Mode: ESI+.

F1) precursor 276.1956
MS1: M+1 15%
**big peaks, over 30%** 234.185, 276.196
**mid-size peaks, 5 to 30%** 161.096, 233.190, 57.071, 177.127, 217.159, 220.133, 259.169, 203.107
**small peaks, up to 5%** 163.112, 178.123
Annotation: The ion is C17H26NO2+. (p = 0.93). tR 72 s. CE 35.
Ranked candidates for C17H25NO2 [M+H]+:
- CC(C)(C)c1cc(C2CC(=O)N2)cc(C(C)(C)C)c1O (in silico): 10%
- 3-(3,5-ditert-butyl-2-hydroxyphenyl)prop-2-enamide, CC(C)(C)c1cc(C=CC(N)=O)c(O)c(C(C)(C)C)c1: 3%
- none of these: 87%
Annotated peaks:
- m/z 57.071 C4H9+
- m/z 161.096 C11H13O+ (C6H13NO lost)
- m/z 177.127 C12H17O+ (C5H9NO lost)
- m/z 203.107 C13H15O2+ (C4H11N lost)
- m/z 217.159 C15H21O+ (C2H5NO lost)
- m/z 220.133 C13H18NO2+ (C4H8 lost)
- m/z 233.190 C16H25O+ (HNCO lost)
- m/z 234.185 C15H24NO+ (C2H2O lost)
- m/z 259.169 C17H23O2+ (NH3 lost)
- m/z 276.196 precursor

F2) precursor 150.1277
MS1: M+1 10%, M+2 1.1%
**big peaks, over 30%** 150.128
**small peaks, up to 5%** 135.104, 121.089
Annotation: The ion is C10H16N+. (p = 1.00). tR 73 s. CE 35.
Annotated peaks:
- m/z 121.089 C8H11N+•
- m/z 135.104 C9H13N+•
- m/z 150.128 precursor

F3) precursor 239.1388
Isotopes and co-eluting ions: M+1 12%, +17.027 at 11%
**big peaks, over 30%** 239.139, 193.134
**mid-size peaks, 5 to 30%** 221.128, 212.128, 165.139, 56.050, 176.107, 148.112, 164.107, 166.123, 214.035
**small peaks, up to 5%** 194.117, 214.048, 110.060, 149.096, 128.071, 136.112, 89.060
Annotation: The ion is C12H19N2O3+. Class: Carboxylic acids and derivatives. (p = 0.98). tR 73 s. CE 35.
Ranked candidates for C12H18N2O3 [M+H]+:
- O=C(O)C1C2CNCC(C2)C2CCCC(=O)N21: 4%
- 2-amino-6-(2-formyl-5-methylpyrrol-1-yl)hexanoic acid, Cc1ccc(C=O)n1CCCCC(N)C(=O)O (in silico): 4%
- O=C(O)C1CC2(CN1)CC1(CCCC1)NC2=O: 3%
- none of these: 89%
Annotated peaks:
- m/z 56.050 C3H6N+ (C9H13NO3 lost)
- m/z 110.060 C6H8NO+ (C6H11NO2 lost)
- m/z 148.112 C10H14N+ (C2H5NO3 lost)
- m/z 164.107 C10H14NO+ (C2H5NO2 lost)
- m/z 165.139 C10H17N2+ (C2H2O3 lost)
- m/z 166.123 C10H16NO+ (C2H3NO2 lost)
- m/z 176.107 C11H14NO+ (CH5NO2 lost)
- m/z 193.134 C11H17N2O+ (CH2O2 lost)
- m/z 194.117 C11H16NO2+ (CH3NO lost)
- m/z 212.128 C11H18NO3+ (HCN lost)
- m/z 221.128 C12H17N2O2+ (H2O lost)
- m/z 239.139 precursor

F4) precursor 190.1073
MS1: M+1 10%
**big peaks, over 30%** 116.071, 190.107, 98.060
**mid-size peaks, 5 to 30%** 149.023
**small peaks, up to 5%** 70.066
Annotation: The ion is C8H16NO4+. Class: Carboxylic acids and derivatives. (p = 1.00). tR 78 s. CE 35.
Annotated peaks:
- m/z 98.060 C5H8NO+ (C3H8O3 lost)
- m/z 116.071 C5H10NO2+ (C3H6O2 lost)
- m/z 190.107 precursor

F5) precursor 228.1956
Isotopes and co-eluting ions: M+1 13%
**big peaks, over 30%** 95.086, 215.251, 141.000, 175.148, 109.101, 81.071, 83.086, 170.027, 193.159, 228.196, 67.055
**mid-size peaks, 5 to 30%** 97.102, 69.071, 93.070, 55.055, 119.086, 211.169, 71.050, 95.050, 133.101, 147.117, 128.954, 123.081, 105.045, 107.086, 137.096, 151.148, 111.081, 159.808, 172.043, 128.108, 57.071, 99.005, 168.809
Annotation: The ion is C13H26NO2+. (p = 1.00). tR 79 s. CE 35.
Annotated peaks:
- m/z 55.055 C4H7+ (C9H19NO2 lost)
- m/z 57.071 C4H9+ (C9H17NO2 lost)
- m/z 67.055 C5H7+ (C8H19NO2 lost)
- m/z 69.071 C5H9+ (C8H17NO2 lost)
- m/z 71.050 C4H7O+ (C9H19NO lost)
- m/z 81.071 C6H9+ (C7H17NO2 lost)
- m/z 83.086 C6H11+ (C7H15NO2 lost)
- m/z 93.070 C7H9+ (C6H17NO2 lost)
- m/z 95.050 C6H7O+ (C7H19NO lost)
- m/z 95.086 C7H11+ (C6H15NO2 lost)
- m/z 97.102 C7H13+ (C6H13NO2 lost)
- m/z 107.086 C8H11+ (C5H15NO2 lost)
- m/z 109.101 C8H13+ (C5H13NO2 lost)
- m/z 111.081 C7H11O+ (C6H15NO lost)
- m/z 119.086 C9H11+ (C4H15NO2 lost)
- m/z 123.081 C8H11O+ (C5H15NO lost)
- m/z 128.108 C7H14NO+ (C6H12O lost)
- m/z 133.101 C10H13+ (C3H13NO2 lost)
- m/z 147.117 C11H15+ (C2H11NO2 lost)
- m/z 151.148 C11H19+ (C2H7NO2 lost)
- m/z 175.148 C13H19+ (2 H2O + NH3 lost)
- m/z 193.159 C13H21O+ (H2O + NH3 lost)
- m/z 211.169 C13H23O2+ (NH3 lost)
- m/z 228.196 precursor

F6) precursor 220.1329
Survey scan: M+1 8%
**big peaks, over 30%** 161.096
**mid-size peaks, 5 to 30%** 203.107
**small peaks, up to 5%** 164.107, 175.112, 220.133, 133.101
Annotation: The ion is C13H18NO2+. (p = 0.98). tR 81 s. CE 35.
Annotated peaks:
- m/z 161.096 C11H13O+ (C2H5NO lost)
- m/z 164.107 C10H14NO+ (C3H4O lost)
- m/z 203.107 C13H15O2+ (NH3 lost)
- m/z 220.133 precursor

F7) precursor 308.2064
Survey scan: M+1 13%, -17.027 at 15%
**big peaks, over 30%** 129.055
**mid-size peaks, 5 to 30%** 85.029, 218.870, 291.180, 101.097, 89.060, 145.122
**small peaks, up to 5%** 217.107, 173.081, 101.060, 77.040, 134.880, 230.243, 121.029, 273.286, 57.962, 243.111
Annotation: C14H30NO6+; most likely C14H26O6 as [M+NH4]+. No structure assigned. (p = 0.98). tR 82 s. CE 35.
Ranked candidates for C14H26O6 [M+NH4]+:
- 2-[2-(2-butoxyethoxy)ethoxy]ethyl 3-oxobutanoate, CCCCOCCOCCOCCOC(=O)CC(C)=O: 41%
- none of these: 59%
Annotated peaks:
- m/z 85.029 C4H5O2+
- m/z 89.060 C4H9O2+
- m/z 101.097 C6H13O+
- m/z 129.055 C6H9O3+ (C8H21NO3 lost)
- m/z 145.122 C8H17O2+ (C6H13NO4 lost)

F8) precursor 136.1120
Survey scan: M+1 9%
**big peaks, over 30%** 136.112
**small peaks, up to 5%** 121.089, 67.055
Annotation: The ion is C9H14N+. (p = 1.00). tR 83 s. CE 35.
Annotated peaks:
- m/z 67.055 C5H7+ (C4H7N lost)
- m/z 121.089 C8H11N+•
- m/z 136.112 precursor

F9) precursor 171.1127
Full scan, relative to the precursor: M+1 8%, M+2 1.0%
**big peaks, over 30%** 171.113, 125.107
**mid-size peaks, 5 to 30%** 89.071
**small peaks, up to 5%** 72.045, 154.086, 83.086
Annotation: C8H15N2O2+; most likely C8H14N2O2 as [M+H]+. No structure assigned. Class: Carboxylic acids and derivatives. (p = 0.85). tR 84 s. CE 35.
Annotated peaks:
- m/z 72.045 C3H6NO+ (C5H9NO lost)
- m/z 89.071 C3H9N2O+ (C5H6O lost)
- m/z 125.107 C7H13N2+ (CH2O2 lost)
- m/z 171.113 precursor

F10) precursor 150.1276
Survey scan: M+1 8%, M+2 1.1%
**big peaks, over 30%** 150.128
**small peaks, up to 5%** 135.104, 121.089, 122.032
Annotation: The ion is C10H16N+. (p = 1.00). tR 84 s. CE 35.
Annotated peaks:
- m/z 121.089 C8H11N+•
- m/z 135.104 C9H13N+•
- m/z 150.128 precursor

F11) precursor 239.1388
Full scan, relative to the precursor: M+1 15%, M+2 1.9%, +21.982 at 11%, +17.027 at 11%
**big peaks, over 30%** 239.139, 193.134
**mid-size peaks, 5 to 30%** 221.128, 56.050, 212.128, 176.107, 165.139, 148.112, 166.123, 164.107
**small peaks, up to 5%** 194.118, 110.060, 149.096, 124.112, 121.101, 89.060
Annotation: The ion is C12H19N2O3+. Class: Carboxylic acids and derivatives. (p = 0.98). tR 85 s. CE 35.
Ranked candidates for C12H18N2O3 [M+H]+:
- O=C(O)C1C2CNCC(C2)C2CCCC(=O)N21: 4%
- 2-amino-6-(2-formyl-5-methylpyrrol-1-yl)hexanoic acid, Cc1ccc(C=O)n1CCCCC(N)C(=O)O (in silico): 4%
- O=C(O)C1CC2(CN1)CC1(CCCC1)NC2=O: 3%
- none of these: 89%
Annotated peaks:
- m/z 56.050 C3H6N+ (C9H13NO3 lost)
- m/z 110.060 C6H8NO+ (C6H11NO2 lost)
- m/z 148.112 C10H14N+ (C2H5NO3 lost)
- m/z 149.096 C10H13O+ (C2H6N2O2 lost)
- m/z 164.107 C10H14NO+ (C2H5NO2 lost)
- m/z 165.139 C10H17N2+ (C2H2O3 lost)
- m/z 166.123 C10H16NO+ (C2H3NO2 lost)
- m/z 176.107 C11H14NO+ (CH5NO2 lost)
- m/z 193.134 C11H17N2O+ (CH2O2 lost)
- m/z 194.118 C11H16NO2+ (CH3NO lost)
- m/z 212.128 C11H18NO3+ (HCN lost)
- m/z 221.128 C12H17N2O2+ (H2O lost)
- m/z 239.139 precursor

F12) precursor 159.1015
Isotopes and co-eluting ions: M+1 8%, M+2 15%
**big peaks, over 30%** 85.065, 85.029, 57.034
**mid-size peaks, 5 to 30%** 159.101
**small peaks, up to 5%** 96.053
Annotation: The ion is C8H15O3+. (p = 0.98). tR 87 s. CE 35.
Annotated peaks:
- m/z 57.034 C3H5O+ (C5H10O2 lost)
- m/z 85.029 C4H5O2+ (C4H10O lost)
- m/z 85.065 C5H9O+ (C3H6O2 lost)
- m/z 159.101 precursor

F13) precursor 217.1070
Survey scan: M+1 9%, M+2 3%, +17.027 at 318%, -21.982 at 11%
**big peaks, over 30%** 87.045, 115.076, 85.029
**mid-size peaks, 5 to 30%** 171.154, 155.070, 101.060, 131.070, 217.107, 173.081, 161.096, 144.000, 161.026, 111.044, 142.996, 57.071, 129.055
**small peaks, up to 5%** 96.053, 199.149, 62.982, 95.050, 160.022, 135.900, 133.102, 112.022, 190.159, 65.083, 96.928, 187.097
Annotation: The ion is C10H17O5+. Another ion of the same compound would help confirm this. (p = 0.93). tR 87 s. CE 35.
Annotated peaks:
- m/z 57.071 C4H9+ (C6H8O5 lost)
- m/z 85.029 C4H5O2+ (C6H12O3 lost)
- m/z 87.045 C4H7O2+ (C6H10O3 lost)
- m/z 101.060 C5H9O2+ (C5H8O3 lost)
- m/z 111.044 C6H7O2+ (C4H10O3 lost)
- m/z 115.076 C6H11O2+ (C4H6O3 lost)
- m/z 129.055 C6H9O3+ (C4H8O2 lost)
- m/z 131.070 C6H11O3+ (C4H6O2 lost)
- m/z 155.070 C8H11O3+ (C2H6O2 lost)
- m/z 173.081 C8H13O4+ (C2H4O lost)
- m/z 217.107 precursor

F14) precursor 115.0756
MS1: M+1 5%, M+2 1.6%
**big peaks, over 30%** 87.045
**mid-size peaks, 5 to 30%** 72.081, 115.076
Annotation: The ion is C6H11O2+. (p = 0.99). tR 88 s. CE 35.
Ranked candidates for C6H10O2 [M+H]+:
- Ethyl crotonate, CC=CC(=O)OCC: 10%
- Ethyl methacrylate, C=C(C)C(=O)OCC: 5%
- none of these: 85%
Annotated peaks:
- m/z 87.045 C4H7O2+ (C2H4 lost)
- m/z 115.076 precursor

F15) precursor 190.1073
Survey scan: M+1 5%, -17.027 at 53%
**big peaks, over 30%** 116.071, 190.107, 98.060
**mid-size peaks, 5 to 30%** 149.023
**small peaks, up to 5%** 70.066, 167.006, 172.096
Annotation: The ion is C8H16NO4+. Class: Carboxylic acids and derivatives. (p = 1.00). tR 90 s. CE 35.
Annotated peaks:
- m/z 98.060 C5H8NO+ (C3H8O3 lost)
- m/z 116.071 C5H10NO2+ (C3H6O2 lost)
- m/z 190.107 precursor

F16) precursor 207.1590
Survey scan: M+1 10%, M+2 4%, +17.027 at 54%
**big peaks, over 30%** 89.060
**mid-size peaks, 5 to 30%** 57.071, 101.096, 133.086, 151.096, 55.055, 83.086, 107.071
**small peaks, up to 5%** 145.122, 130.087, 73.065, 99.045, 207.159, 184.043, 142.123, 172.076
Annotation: C10H22O4, seen as [M+H]+; assigned to Triethylene glycol monobutyl ether, CCCCOCCOCCOCCO. Class: Organooxygen compounds. (p = 0.95). tR 90 s. CE 35.
Ranked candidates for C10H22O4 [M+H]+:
- Triethylene glycol monobutyl ether, CCCCOCCOCCOCCO: 95%
- none of these: 5%
Annotated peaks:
- m/z 55.055 C4H7+ (C6H16O4 lost)
- m/z 57.071 C4H9+ (C6H14O4 lost)
- m/z 83.086 C6H11+ (C4H12O4 lost)
- m/z 89.060 C4H9O2+ (C6H14O2 lost)
- m/z 101.096 C6H13O+ (C4H10O3 lost)
- m/z 107.071 C4H11O3+ (C6H12O lost)
- m/z 133.086 C6H13O3+ (C4H10O lost)
- m/z 145.122 C8H17O2+ (C2H6O2 lost)
- m/z 151.096 C6H15O4+ (C4H8 lost)
- m/z 207.159 precursor

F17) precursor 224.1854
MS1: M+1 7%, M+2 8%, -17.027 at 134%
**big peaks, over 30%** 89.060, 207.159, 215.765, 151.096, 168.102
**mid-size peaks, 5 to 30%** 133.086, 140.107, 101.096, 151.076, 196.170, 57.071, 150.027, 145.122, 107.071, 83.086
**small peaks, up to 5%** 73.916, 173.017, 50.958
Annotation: The ion is C10H26NO4+. Class: Organooxygen compounds. (p = 1.00). tR 92 s. CE 35.
Annotated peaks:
- m/z 57.071 C4H9+ (C6H17NO4 lost)
- m/z 83.086 C6H11+ (C4H15NO4 lost)
- m/z 89.060 C4H9O2+ (C6H17NO2 lost)
- m/z 101.096 C6H13O+ (C4H13NO3 lost)
- m/z 107.071 C4H11O3+ (C6H15NO lost)
- m/z 145.122 C8H17O2+ (C2H9NO2 lost)
- m/z 151.096 C6H15O4+ (C4H11N lost)
- m/z 207.159 C10H23O4+ (NH3 lost)

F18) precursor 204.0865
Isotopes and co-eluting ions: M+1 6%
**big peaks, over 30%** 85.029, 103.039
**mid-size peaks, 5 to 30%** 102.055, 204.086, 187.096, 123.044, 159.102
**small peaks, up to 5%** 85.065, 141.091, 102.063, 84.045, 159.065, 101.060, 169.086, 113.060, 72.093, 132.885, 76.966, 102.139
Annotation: The ion is C8H14NO5+. (p = 0.98). tR 93 s. CE 35.
Annotated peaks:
- m/z 85.029 C4H5O2+ (C4H9NO3 lost)
- m/z 85.065 C5H9O+ (C3H5NO4 lost)
- m/z 102.055 C4H8NO2+ (C4H6O3 lost)
- m/z 103.039 C4H7O3+ (C4H7NO2 lost)
- m/z 123.044 C7H7O2+ (CH7NO3 lost)
- m/z 204.086 precursor

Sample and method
Mass spectrometer: Q Exactive
Run type: standard
Material: standard mix of compounds in water
Method: HILIC positive mode DDA
Sample: sample source: Standards; chromatography: HILIC; SeQuant ZIC- pHILIC (150 x 2.1mm,5um)
Dataset: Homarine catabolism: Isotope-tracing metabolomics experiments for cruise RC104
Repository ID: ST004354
